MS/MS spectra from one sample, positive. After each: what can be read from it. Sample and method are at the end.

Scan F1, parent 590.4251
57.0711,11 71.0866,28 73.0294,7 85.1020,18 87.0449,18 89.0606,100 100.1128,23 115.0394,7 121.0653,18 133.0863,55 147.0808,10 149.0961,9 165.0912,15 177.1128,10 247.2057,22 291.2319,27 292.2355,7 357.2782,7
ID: Composition C31H60NO9+; not identified further. (p = 1.00). It comes off at 15.5 min.
Fragment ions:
- 57.0711 = C4H9+
- 71.0866 = C5H11+
- 73.0294 = C3H5O2+
- 85.1020 = C6H13+
- 87.0449 = C4H7O2+
- 115.0394 = C5H7O3+
- 121.0653 = C8H9O+
- 147.0808 = C10H11O+
- 149.0961 = C10H13O+
- 165.0912 = C10H13O2+
- 247.2057 = C17H27O+
- 291.2319 = C19H31O2+

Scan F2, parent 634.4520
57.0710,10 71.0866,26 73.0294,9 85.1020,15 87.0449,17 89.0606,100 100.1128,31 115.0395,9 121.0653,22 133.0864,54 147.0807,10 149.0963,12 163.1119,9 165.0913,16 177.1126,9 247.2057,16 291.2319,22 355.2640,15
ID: Composition C33H64NO10+; not identified further. (p = 1.00). It comes off at 15.6 min.
Fragment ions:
- 57.0710 = C4H9+
- 71.0866 = C5H11+
- 73.0294 = C3H5O2+
- 85.1020 = C6H13+
- 87.0449 = C4H7O2+
- 89.0606 = C4H9O2+
- 115.0395 = C5H7O3+
- 121.0653 = C8H9O+
- 133.0864 = C6H13O3+
- 147.0807 = C10H11O+
- 149.0963 = C10H13O+
- 163.1119 = C11H15O+
- 165.0913 = C10H13O2+
- 177.1126 = C8H17O4+
- 247.2057 = C17H27O+
- 291.2319 = C19H31O2+

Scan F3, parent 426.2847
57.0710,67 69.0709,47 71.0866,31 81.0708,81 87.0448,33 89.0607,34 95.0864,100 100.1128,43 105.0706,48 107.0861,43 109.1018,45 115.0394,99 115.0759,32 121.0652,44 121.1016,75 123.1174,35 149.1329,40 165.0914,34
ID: Composition C23H40NO6+; not identified further. (p = 0.91). It comes off at 15.6 min.
Fragment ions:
- 57.0710 = C4H9+
- 69.0709 = C5H9+
- 71.0866 = C5H11+
- 81.0708 = C6H9+
- 87.0448 = C4H7O2+
- 95.0864 = C7H11+
- 105.0706 = C8H9+
- 107.0861 = C8H11+
- 109.1018 = C8H13+
- 115.0394 = C5H7O3+
- 115.0759 = C6H11O2+
- 121.0652 = C8H9O+
- 121.1016 = C9H13+
- 123.1174 = C9H15+
- 149.1329 = C11H17+
- 165.0914 = C10H13O2+

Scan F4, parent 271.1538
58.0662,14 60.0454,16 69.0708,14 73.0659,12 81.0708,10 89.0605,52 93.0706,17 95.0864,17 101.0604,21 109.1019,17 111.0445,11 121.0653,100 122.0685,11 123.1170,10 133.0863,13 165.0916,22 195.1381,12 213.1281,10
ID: Ion C14H23O5+, likely [M+H]+ of C14H22O5; structure open. (p = 0.94). It comes off at 15.6 min.
Fragment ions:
- 69.0708 = C5H9+
- 73.0659 = C4H9O+
- 81.0708 = C6H9+
- 89.0605 = C4H9O2+
- 93.0706 = C7H9+
- 95.0864 = C7H11+
- 101.0604 = C5H9O2+
- 109.1019 = C8H13+
- 111.0445 = C6H7O2+
- 121.0653 = C8H9O+
- 123.1170 = C9H15+
- 133.0863 = C6H13O3+
- 165.0916 = C10H13O2+
- 195.1381 = C12H19O2+

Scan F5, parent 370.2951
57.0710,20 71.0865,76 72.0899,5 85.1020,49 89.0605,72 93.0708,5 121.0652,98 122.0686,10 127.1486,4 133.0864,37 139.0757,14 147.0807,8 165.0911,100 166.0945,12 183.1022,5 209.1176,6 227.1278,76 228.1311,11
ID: Ion C21H40NO4+, likely [M+NH4]+ of C21H36O4; structure open. Likely class: Phenol ethers. (p = 0.96). It comes off at 15.6 min.
Chance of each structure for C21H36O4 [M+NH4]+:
- CCCCCCC(C)(C)c1ccc(OCCOCCOCCO)cc1: 29%
- something else: 71%
Fragment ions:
- 57.0710 = C4H9+
- 71.0865 = C5H11+
- 85.1020 = C6H13+
- 93.0708 = C7H9+
- 121.0652 = C8H9O+
- 127.1486 = C9H19+
- 139.0757 = C8H11O2+
- 147.0807 = C10H11O+
- 165.0911 = C10H13O2+
- 183.1022 = C10H15O3+
- 227.1278 = C12H19O4+

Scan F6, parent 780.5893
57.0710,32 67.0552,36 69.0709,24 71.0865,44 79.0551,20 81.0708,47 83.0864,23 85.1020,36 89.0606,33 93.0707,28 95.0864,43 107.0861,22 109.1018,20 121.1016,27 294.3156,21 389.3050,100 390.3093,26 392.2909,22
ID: Composition C45H83NO7P+; not identified further. (p = 0.96). It comes off at 15.6 min.
Fragment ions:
- 57.0710 = C4H9+
- 67.0552 = C5H7+
- 69.0709 = C5H9+
- 71.0865 = C5H11+
- 79.0551 = C6H7+
- 81.0708 = C6H9+
- 83.0864 = C6H11+
- 85.1020 = C6H13+
- 93.0707 = C7H9+
- 95.0864 = C7H11+
- 107.0861 = C8H11+
- 109.1018 = C8H13+
- 121.1016 = C9H13+
- 294.3156 = C20H40N+
- 389.3050 = C25H41O3+

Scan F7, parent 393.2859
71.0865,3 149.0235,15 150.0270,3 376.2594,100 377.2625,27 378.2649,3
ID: Best ion formula, uncertain: C21H37N4O3+. (p = 0.64). It comes off at 15.6 min.
Chance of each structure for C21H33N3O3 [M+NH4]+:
- CC(C)(C)C(=O)Nc1cc(NC(=O)C(C)(C)C)cc(NC(=O)C(C)(C)C)c1: 25%
- something else: 75%
Fragment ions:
- 149.0235 = C8H5O3+
- 376.2594 = C21H34N3O3+

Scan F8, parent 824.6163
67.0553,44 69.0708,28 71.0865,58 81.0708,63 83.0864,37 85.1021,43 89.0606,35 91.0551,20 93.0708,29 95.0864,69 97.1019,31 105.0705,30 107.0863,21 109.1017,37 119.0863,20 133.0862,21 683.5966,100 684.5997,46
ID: Level 3: PE 42:4 | C47H86NO8P | [M+H]+. Sum composition; the individual chains are not resolved. It comes off at 15.6 min.
Fragment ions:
- 67.0553 = C5H7+
- 69.0708 = C5H9+
- 71.0865 = C5H11+
- 81.0708 = C6H9+
- 83.0864 = C6H11+
- 85.1021 = C6H13+
- 91.0551 = C7H7+
- 93.0708 = C7H9+
- 95.0864 = C7H11+
- 97.1019 = C7H13+
- 105.0705 = C8H9+
- 107.0863 = C8H11+
- 109.1017 = C8H13+
- 119.0863 = C9H11+
- 683.5966 = C45H79O4+

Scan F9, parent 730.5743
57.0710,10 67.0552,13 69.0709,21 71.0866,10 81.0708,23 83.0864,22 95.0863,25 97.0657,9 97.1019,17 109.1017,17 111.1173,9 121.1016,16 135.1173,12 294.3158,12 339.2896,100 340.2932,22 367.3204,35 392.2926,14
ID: Composition C41H81NO7P+; not identified further. Likely class: Glycerophospholipids. (p = 1.00). It comes off at 15.6 min.
Fragment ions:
- 57.0710 = C4H9+
- 67.0552 = C5H7+
- 69.0709 = C5H9+
- 71.0866 = C5H11+
- 81.0708 = C6H9+
- 83.0864 = C6H11+
- 95.0863 = C7H11+
- 97.0657 = C6H9O+
- 97.1019 = C7H13+
- 109.1017 = C8H13+
- 111.1173 = C8H15+
- 121.1016 = C9H13+
- 135.1173 = C10H15+
- 294.3158 = C20H40N+
- 339.2896 = C21H39O3+
- 367.3204 = C23H43O3+
- 392.2926 = C20H43NO4P+

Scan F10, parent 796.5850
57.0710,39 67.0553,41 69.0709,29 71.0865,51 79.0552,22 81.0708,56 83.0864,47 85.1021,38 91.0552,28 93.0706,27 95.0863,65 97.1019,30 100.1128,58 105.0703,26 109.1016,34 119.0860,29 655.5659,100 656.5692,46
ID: PE 40:4, C45H82NO8P, [M+H]+; phosphatidylethanolamine by its class-specific fragments. Only the total of carbons and double bonds is known. It comes off at 15.6 min.
Fragment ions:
- 57.0710 = C4H9+
- 67.0553 = C5H7+
- 69.0709 = C5H9+
- 71.0865 = C5H11+
- 79.0552 = C6H7+
- 81.0708 = C6H9+
- 83.0864 = C6H11+
- 85.1021 = C6H13+
- 91.0552 = C7H7+
- 93.0706 = C7H9+
- 95.0863 = C7H11+
- 97.1019 = C7H13+
- 100.1128 = C6H14N+
- 105.0703 = C8H9+
- 109.1016 = C8H13+
- 119.0860 = C9H11+
- 655.5659 = C43H75O4+

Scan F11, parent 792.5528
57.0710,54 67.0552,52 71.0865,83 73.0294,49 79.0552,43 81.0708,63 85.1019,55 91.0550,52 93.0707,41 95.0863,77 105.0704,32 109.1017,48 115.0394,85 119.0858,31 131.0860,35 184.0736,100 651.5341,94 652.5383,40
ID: Composition C45H79NO8P+; not identified further. (p = 0.99). It comes off at 15.7 min.
Fragment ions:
- 57.0710 = C4H9+
- 67.0552 = C5H7+
- 71.0865 = C5H11+
- 73.0294 = C3H5O2+
- 79.0552 = C6H7+
- 81.0708 = C6H9+
- 85.1019 = C6H13+
- 91.0550 = C7H7+
- 93.0707 = C7H9+
- 95.0863 = C7H11+
- 105.0704 = C8H9+
- 109.1017 = C8H13+
- 115.0394 = C5H7O3+
- 119.0858 = C9H11+
- 131.0860 = C10H11+
- 184.0736 = C5H15NO4P+

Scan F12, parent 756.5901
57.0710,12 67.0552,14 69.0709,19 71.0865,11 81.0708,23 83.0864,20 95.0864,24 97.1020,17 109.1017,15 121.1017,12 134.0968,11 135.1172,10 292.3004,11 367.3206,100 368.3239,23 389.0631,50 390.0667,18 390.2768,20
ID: Ion C43H83NO7P+, likely [M+H]+ of C43H82NO7P; structure open. (p = 0.96). It comes off at 15.7 min.
Fragment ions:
- 57.0710 = C4H9+
- 67.0552 = C5H7+
- 69.0709 = C5H9+
- 71.0865 = C5H11+
- 81.0708 = C6H9+
- 83.0864 = C6H11+
- 95.0864 = C7H11+
- 97.1020 = C7H13+
- 109.1017 = C8H13+
- 121.1017 = C9H13+
- 134.0968 = C9H12N+
- 135.1172 = C10H15+
- 292.3004 = C20H38N+
- 367.3206 = C23H43O3+
- 390.2768 = C20H41NO4P+

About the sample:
Organism or sample type: Fusarium fujikuroi
Instrument: Q Exactive
Material: culture extract
Medium: high-nitrogen ICI medium (60 mM NH4NO3)
Treatment: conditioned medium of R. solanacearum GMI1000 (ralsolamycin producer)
Title: Fusarium
Keywords: Co-Culture 10% ICI 100% ICI
Accession: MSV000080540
